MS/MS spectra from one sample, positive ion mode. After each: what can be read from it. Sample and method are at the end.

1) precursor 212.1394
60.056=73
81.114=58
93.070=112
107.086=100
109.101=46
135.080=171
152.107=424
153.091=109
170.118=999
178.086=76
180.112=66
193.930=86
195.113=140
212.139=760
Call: Ion formula C10H18N3O2+; adduct and structure open. Confidence 0.97. Retention 1.4 min.
Annotated peaks: m/z 93.070 C7H9+ | m/z 107.086 C8H11+ | m/z 109.101 C8H13+ | m/z 135.080 C9H11O+ | m/z 152.107 C9H14NO+ | m/z 153.091 C9H13O2+ | m/z 170.118 C9H16NO2+ | m/z 180.112 C9H14N3O+ | m/z 195.113 C10H15N2O2+ | m/z 212.139 C10H18N3O2+ (precursor)

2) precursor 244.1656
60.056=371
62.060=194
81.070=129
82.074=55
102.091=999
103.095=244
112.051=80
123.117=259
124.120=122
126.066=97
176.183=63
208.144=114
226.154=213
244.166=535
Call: C11H22N3O3+; most likely C11H21N3O3 as [M+H]+. No structure assigned. Confidence 0.80. Retention 2.0 min.
Candidates for C11H21N3O3 [M+H]+, with the chance of each: CC(C)(O)CCCC(C(=O)O)C1CNC(=N)N1, p=0.10 | not listed, p=0.90
Annotated peaks: m/z 62.060 C2H8NO+ | m/z 81.070 C6H9+ | m/z 102.091 C5H12NO+ | m/z 112.051 C4H6N3O+ | m/z 123.117 C9H15+ | m/z 126.066 C5H8N3O+ | m/z 208.144 C11H18N3O+ | m/z 226.154 C11H20N3O2+ | m/z 244.166 C11H22N3O3+ (precursor)

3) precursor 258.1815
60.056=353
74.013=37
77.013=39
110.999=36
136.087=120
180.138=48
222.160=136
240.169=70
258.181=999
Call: Best ion formula, uncertain: C12H24N3O3+. Confidence 0.64. Retention 1.8 min.
Annotated peaks: m/z 77.013 C4HN2+ | m/z 136.087 C7H10N3+ | m/z 180.138 C11H18NO+ | m/z 222.160 C12H20N3O+ | m/z 258.181 C12H24N3O3+ (precursor)

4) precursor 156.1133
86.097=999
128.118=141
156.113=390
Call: C7H14N3O+; most likely C7H13N3O as [M+H]+. No structure assigned. Confidence 0.98. Retention 1.2 min.
Candidates for C7H13N3O [M+H]+, with the chance of each: 2-amino-4-butyl-1,4-dihydroimidazol-5-one, CCCCC1N=C(N)NC1=O, p=0.15 | 2-amino-4,4-diethyl-1H-imidazol-5-one, CCC1(CC)N=C(N)NC1=O, p=0.10 | 2-amino-4-(2-methylpropyl)-1,4-dihydroimidazol-5-one, CC(C)CC1N=C(N)NC1=O, p=0.05 | not listed, p=0.70
Annotated peaks: m/z 86.097 C5H12N+ | m/z 128.118 C6H14N3+ | m/z 156.113 C7H14N3O+ (precursor)

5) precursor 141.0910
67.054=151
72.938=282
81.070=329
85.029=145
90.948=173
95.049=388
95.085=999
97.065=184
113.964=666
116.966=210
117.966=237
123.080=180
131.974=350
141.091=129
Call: Ion formula C8H13O2+; adduct and structure open. Confidence 0.99. Retention 1.4 min.
Annotated peaks: m/z 67.054 C5H7+ | m/z 81.070 C6H9+ | m/z 85.029 C4H5O2+ | m/z 95.049 C6H7O+ | m/z 95.085 C7H11+ | m/z 97.065 C6H9O+ | m/z 123.080 C8H11O+ | m/z 141.091 C8H13O2+ (precursor)

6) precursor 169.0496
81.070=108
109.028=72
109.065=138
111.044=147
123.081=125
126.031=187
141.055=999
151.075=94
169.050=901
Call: Ion formula C8H9O4+; adduct and structure open. Confidence 1.00. Retention 1.3 min.
Annotated peaks: m/z 81.070 C6H9+ | m/z 109.028 C6H5O2+ | m/z 111.044 C6H7O2+ | m/z 126.031 C6H6O3+• | m/z 141.055 C7H9O3+ | m/z 169.050 C8H9O4+ (precursor)

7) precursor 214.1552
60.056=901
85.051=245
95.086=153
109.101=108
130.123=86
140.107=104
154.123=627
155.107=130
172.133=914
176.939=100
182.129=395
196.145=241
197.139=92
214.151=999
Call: Unknown. Retention 1.3 min.

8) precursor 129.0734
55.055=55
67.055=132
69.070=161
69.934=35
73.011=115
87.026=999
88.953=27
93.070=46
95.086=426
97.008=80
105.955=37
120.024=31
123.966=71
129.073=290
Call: Ion formula C7H13S+; adduct and structure open. Confidence 1.00. Retention 1.4 min.
Annotated peaks: m/z 55.055 C4H7+ | m/z 67.055 C5H7+ | m/z 69.070 C5H9+ | m/z 73.011 C3H5S+ | m/z 87.026 C4H7S+ | m/z 93.070 C7H9+ | m/z 95.086 C7H11+ | m/z 129.073 C7H13S+ (precursor)

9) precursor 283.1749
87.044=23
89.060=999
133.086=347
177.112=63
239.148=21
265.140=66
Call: [M+H]+, C12H26O7, O(CCOCCO)CCOCCOCCOCCO, Hexaethylene glycol [level 2]. Retention 1.5 min.
Annotated peaks: m/z 87.044 C4H7O2+ | m/z 89.060 C4H9O2+ | m/z 133.086 C6H13O3+ | m/z 177.112 C8H17O4+ | m/z 239.148 C10H23O6+

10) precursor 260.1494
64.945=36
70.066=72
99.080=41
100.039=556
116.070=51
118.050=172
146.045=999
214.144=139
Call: C12H22NO5+; most likely C12H21NO5 as [M+H]+. No structure assigned. Confidence 0.99. Retention 1.8 min.
Candidates for C12H21NO5 [M+H]+, with the chance of each: CCCCCC(=O)CC(NC(C)C(=O)O)C(=O)O (in silico), p=0.20 | not listed, p=0.80
Annotated peaks: m/z 70.066 C4H8N+ | m/z 99.080 C6H11O+ | m/z 100.039 C4H6NO2+ | m/z 116.070 C5H10NO2+ | m/z 118.050 C4H8NO3+ | m/z 146.045 C5H8NO4+ | m/z 214.144 C11H20NO3+

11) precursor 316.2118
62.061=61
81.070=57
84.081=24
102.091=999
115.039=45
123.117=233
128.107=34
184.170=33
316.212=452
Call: C16H30NO5+; most likely C16H29NO5 as [M+H]+. No structure assigned. Confidence 0.91. Retention 2.0 min.
Candidates for C16H29NO5 [M+H]+, with the chance of each: COC(=O)CCC(=O)OCCN1C(C)(C)CC(O)CC1(C)C, p=0.11 | CC1(C)CC(OC(=O)CCCC(=O)O)CC(C)(C)N1CCO (in silico), p=0.03 | COC(=O)CCC(=O)OC1CC(C)(C)N(CCO)C(C)(C)C1 (in silico), p=0.03 | not listed, p=0.83
Annotated peaks: m/z 62.061 C2H8NO+ | m/z 81.070 C6H9+ | m/z 102.091 C5H12NO+ | m/z 115.039 C5H7O3+ | m/z 123.117 C9H15+ | m/z 316.212 C16H30NO5+ (precursor)

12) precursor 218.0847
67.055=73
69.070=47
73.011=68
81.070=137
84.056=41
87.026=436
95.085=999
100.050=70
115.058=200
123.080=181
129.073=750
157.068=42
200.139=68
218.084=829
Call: Ion formula C9H16NO3S+; adduct and structure open. Confidence 0.99. Retention 1.4 min.
Annotated peaks: m/z 67.055 C5H7+ | m/z 69.070 C5H9+ | m/z 73.011 C3H5S+ | m/z 81.070 C6H9+ | m/z 87.026 C4H7S+ | m/z 95.085 C7H11+ | m/z 115.058 C6H11S+ | m/z 123.080 C8H11O+ | m/z 129.073 C7H13S+ | m/z 157.068 C8H13OS+ | m/z 218.084 C9H16NO3S+ (precursor)

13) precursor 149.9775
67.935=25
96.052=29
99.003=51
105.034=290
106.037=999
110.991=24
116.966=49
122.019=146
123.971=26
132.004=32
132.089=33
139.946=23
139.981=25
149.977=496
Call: Not annotated. Retention 1.4 min.

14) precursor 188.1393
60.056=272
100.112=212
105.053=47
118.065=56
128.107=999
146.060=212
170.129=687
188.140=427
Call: C8H18N3O2+; most likely C8H17N3O2 as [M+H]+. No structure assigned. Confidence 0.89. Retention 1.3 min.
Candidates for C8H17N3O2 [M+H]+, with the chance of each: 2-(diaminomethylideneamino)heptanoic acid, CCCCCC(N=C(N)N)C(=O)O, p=0.19 | 5-(diaminomethylideneamino)-2-ethylpentanoic acid, CCC(CCCN=C(N)N)C(=O)O, p=0.03 | not listed, p=0.78
Annotated peaks: m/z 100.112 C6H14N+ | m/z 128.107 C7H14NO+ | m/z 170.129 C8H16N3O+ | m/z 188.140 C8H18N3O2+ (precursor)

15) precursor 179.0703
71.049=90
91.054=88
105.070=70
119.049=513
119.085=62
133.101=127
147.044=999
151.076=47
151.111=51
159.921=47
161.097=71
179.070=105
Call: Ion formula C10H11O3+; adduct and structure open. Confidence 1.00. Retention 1.6 min.
Annotated peaks: m/z 71.049 C4H7O+ | m/z 91.054 C7H7+ | m/z 105.070 C8H9+ | m/z 119.049 C8H7O+ | m/z 147.044 C9H7O2+ | m/z 151.076 C9H11O2+ | m/z 179.070 C10H11O3+ (precursor)

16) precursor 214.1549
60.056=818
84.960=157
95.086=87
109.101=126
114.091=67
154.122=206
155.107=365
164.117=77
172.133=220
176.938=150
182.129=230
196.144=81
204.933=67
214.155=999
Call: Ion formula C10H20N3O2+; adduct and structure open. Confidence 0.95. Retention 1.7 min.
Annotated peaks: m/z 95.086 C7H11+ | m/z 109.101 C8H13+ | m/z 114.091 C6H12NO+ | m/z 154.122 C9H16NO+ | m/z 155.107 C9H15O2+ | m/z 164.117 C9H14N3+ | m/z 172.133 C9H18NO2+ | m/z 182.129 C9H16N3O+ | m/z 196.144 C10H18N3O+ | m/z 214.155 C10H20N3O2+ (precursor)

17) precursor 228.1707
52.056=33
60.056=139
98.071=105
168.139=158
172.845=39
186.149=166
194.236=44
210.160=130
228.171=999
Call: Best ion formula, uncertain: C11H22N3O2+. Confidence 0.72. Retention 2.0 min.
Annotated peaks: m/z 98.071 C4H8N3+ | m/z 168.139 C10H18NO+ | m/z 186.149 C10H20NO2+ | m/z 210.160 C11H20N3O+ | m/z 228.171 C11H22N3O2+ (precursor)

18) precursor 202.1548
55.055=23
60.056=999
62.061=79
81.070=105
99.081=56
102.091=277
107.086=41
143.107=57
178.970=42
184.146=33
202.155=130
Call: C9H20N3O2+; most likely C9H19N3O2 as [M+H]+. No structure assigned. Confidence 0.86. Retention 1.1 min.
Annotated peaks: m/z 81.070 C6H9+ | m/z 99.081 C6H11O+ | m/z 102.091 C5H12NO+ | m/z 107.086 C8H11+ | m/z 143.107 C8H15O2+ | m/z 202.155 C9H20N3O2+ (precursor)

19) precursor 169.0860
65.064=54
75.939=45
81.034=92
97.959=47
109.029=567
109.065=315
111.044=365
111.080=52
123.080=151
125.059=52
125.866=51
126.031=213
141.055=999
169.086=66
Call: Ion formula C9H13O3+; adduct and structure open. Confidence 1.00. Retention 1.5 min.
Annotated peaks: m/z 81.034 C5H5O+ | m/z 109.029 C6H5O2+ | m/z 109.065 C7H9O+ | m/z 111.044 C6H7O2+ | m/z 111.080 C7H11O+ | m/z 123.080 C8H11O+ | m/z 125.059 C7H9O2+ | m/z 126.031 C6H6O3+• | m/z 141.055 C7H9O3+ | m/z 169.086 C9H13O3+ (precursor)

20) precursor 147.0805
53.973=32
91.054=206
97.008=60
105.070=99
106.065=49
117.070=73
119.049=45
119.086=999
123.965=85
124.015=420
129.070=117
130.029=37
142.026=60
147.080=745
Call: Ion formula C10H11O+; adduct and structure open. Confidence 1.00. Retention 1.3 min.
Annotated peaks: m/z 91.054 C7H7+ | m/z 105.070 C8H9+ | m/z 117.070 C9H9+ | m/z 119.049 C8H7O+ | m/z 119.086 C9H11+ | m/z 129.070 C10H9+ | m/z 147.080 C10H11O+ (precursor)

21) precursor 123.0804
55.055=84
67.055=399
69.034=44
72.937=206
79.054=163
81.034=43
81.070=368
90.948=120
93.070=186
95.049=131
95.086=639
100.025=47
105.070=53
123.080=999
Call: Ion formula C8H11O+; adduct and structure open. Confidence 1.00. Retention 1.4 min.
Annotated peaks: m/z 55.055 C4H7+ | m/z 67.055 C5H7+ | m/z 69.034 C4H5O+ | m/z 79.054 C6H7+ | m/z 81.034 C5H5O+ | m/z 81.070 C6H9+ | m/z 93.070 C7H9+ | m/z 95.049 C6H7O+ | m/z 95.086 C7H11+ | m/z 105.070 C8H9+ | m/z 123.080 C8H11O+ (precursor)

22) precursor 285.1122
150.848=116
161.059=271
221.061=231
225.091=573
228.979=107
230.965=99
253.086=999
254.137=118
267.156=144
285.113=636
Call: Ion formula C17H17O4+; adduct and structure open. Confidence 1.00. Retention 1.6 min.
Annotated peaks: m/z 161.059 C10H9O2+ | m/z 225.091 C15H13O2+ | m/z 253.086 C16H13O3+ | m/z 285.113 C17H17O4+ (precursor)

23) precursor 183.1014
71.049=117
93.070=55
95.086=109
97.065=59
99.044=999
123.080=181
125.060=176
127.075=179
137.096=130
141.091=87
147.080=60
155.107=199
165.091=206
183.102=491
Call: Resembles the [M+H]+ spectrum of 4-Hydroxy-6-methyl-2-pyrone (Cc1cc(O)cc(=O)o1, m/z 127.0390); the precursor differs by +C4H8. (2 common, 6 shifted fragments) So [M+H]+ of C10H14O3. Treat the relationship as a lead only. Retention 1.5 min.
Annotated peaks: m/z 71.049 C4H7O+ | m/z 99.044 C5H7O2+ | m/z 123.080 C8H11O+ | m/z 125.060 C7H9O2+ | m/z 137.096 C9H13O+ | m/z 141.091 C8H13O2+ | m/z 155.107 C9H15O2+ | m/z 165.091 C10H13O2+ | m/z 183.102 C10H15O3+ (precursor)

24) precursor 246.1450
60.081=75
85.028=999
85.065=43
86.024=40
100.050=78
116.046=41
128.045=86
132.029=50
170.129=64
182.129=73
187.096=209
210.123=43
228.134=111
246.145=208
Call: Best ion formula, uncertain: C10H20N3O4+. Confidence 0.52. Retention 1.6 min.
Annotated peaks: m/z 60.081 C3H10N+ | m/z 85.028 C4H5O2+ | m/z 85.065 C5H9O+ | m/z 86.024 C3H4NO2+ | m/z 100.050 C3H6N3O+ | m/z 116.046 C3H6N3O2+ | m/z 128.045 C4H6N3O2+ | m/z 132.029 C4H6NO4+ | m/z 170.129 C8H16N3O+ | m/z 182.129 C9H16N3O+ | m/z 187.096 C9H15O4+ | m/z 210.123 C10H16N3O2+ | m/z 228.134 C10H18N3O3+ | m/z 246.145 C10H20N3O4+ (precursor)

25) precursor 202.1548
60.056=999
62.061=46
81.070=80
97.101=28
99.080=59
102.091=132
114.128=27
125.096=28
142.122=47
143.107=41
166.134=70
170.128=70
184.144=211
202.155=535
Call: C9H20N3O2+; most likely C9H19N3O2 as [M+H]+. No structure assigned. Confidence 0.86. Retention 1.5 min.
Annotated peaks: m/z 81.070 C6H9+ | m/z 99.080 C6H11O+ | m/z 102.091 C5H12NO+ | m/z 142.122 C8H16NO+ | m/z 143.107 C8H15O2+ | m/z 166.134 C9H16N3+ | m/z 170.128 C8H16N3O+ | m/z 184.144 C9H18N3O+ | m/z 202.155 C9H20N3O2+ (precursor)

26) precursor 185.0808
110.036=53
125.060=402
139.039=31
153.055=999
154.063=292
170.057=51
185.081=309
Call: Putatively 3,4,5-Trimethoxyphenol (C9H12O4, [M+H]+): COc1cc(O)cc(OC)c1OC. Retention 1.8 min.
Annotated peaks: m/z 125.060 C7H9O2+ | m/z 139.039 C7H7O3+ | m/z 153.055 C8H9O3+ | m/z 154.063 C8H10O3+• | m/z 185.081 C9H13O4+ (precursor)

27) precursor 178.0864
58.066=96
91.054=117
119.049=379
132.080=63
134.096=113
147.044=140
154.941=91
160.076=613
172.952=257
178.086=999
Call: Ion formula C10H12NO2+; adduct and structure open. Confidence 0.99. Retention 1.7 min.
Annotated peaks: m/z 58.066 C3H8N+ | m/z 91.054 C7H7+ | m/z 119.049 C8H7O+ | m/z 132.080 C9H10N+ | m/z 134.096 C9H12N+ | m/z 147.044 C9H7O2+ | m/z 160.076 C10H10NO+ | m/z 178.086 C10H12NO2+ (precursor)

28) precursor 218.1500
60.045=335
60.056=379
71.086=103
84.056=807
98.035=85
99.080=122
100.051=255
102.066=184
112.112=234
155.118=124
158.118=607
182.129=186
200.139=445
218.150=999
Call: Ion formula C9H20N3O3+; adduct and structure open. Class: Carboxylic acids and derivatives. Confidence 1.00. Retention 1.1 min.
Annotated peaks: m/z 60.045 C2H6NO+ | m/z 71.086 C5H11+ | m/z 84.056 C3H6N3+ | m/z 98.035 C3H4N3O+ | m/z 99.080 C6H11O+ | m/z 100.051 C3H6N3O+ | m/z 102.066 C3H8N3O+ | m/z 112.112 C7H14N+ | m/z 155.118 C8H15N2O+ | m/z 158.118 C8H16NO2+ | m/z 182.129 C9H16N3O+ | m/z 200.139 C9H18N3O2+ | m/z 218.150 C9H20N3O3+ (precursor)

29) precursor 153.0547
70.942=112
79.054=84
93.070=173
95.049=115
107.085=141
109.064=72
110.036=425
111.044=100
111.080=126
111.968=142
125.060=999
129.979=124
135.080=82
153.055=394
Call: Ion formula C8H9O3+; adduct and structure open. Possibly formed in the source. Confidence 1.00. Retention 1.8 min.
Annotated peaks: m/z 79.054 C6H7+ | m/z 95.049 C6H7O+ | m/z 109.064 C7H9O+ | m/z 110.036 C6H6O2+• | m/z 111.044 C6H7O2+ | m/z 125.060 C7H9O2+ | m/z 153.055 C8H9O3+ (precursor)

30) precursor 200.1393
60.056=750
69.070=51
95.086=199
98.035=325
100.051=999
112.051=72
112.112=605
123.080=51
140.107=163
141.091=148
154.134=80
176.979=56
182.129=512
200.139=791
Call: Ion formula C9H18N3O2+; adduct and structure open. Confidence 0.99. Retention 2.0 min.
Annotated peaks: m/z 69.070 C5H9+ | m/z 95.086 C7H11+ | m/z 98.035 C3H4N3O+ | m/z 100.051 C3H6N3O+ | m/z 112.051 C4H6N3O+ | m/z 112.112 C7H14N+ | m/z 123.080 C8H11O+ | m/z 140.107 C8H14NO+ | m/z 141.091 C8H13O2+ | m/z 154.134 C8H16N3+ | m/z 182.129 C9H16N3O+ | m/z 200.139 C9H18N3O2+ (precursor)

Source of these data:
Source given for the study: environmental samples
MS platform: Q Exactive
Method: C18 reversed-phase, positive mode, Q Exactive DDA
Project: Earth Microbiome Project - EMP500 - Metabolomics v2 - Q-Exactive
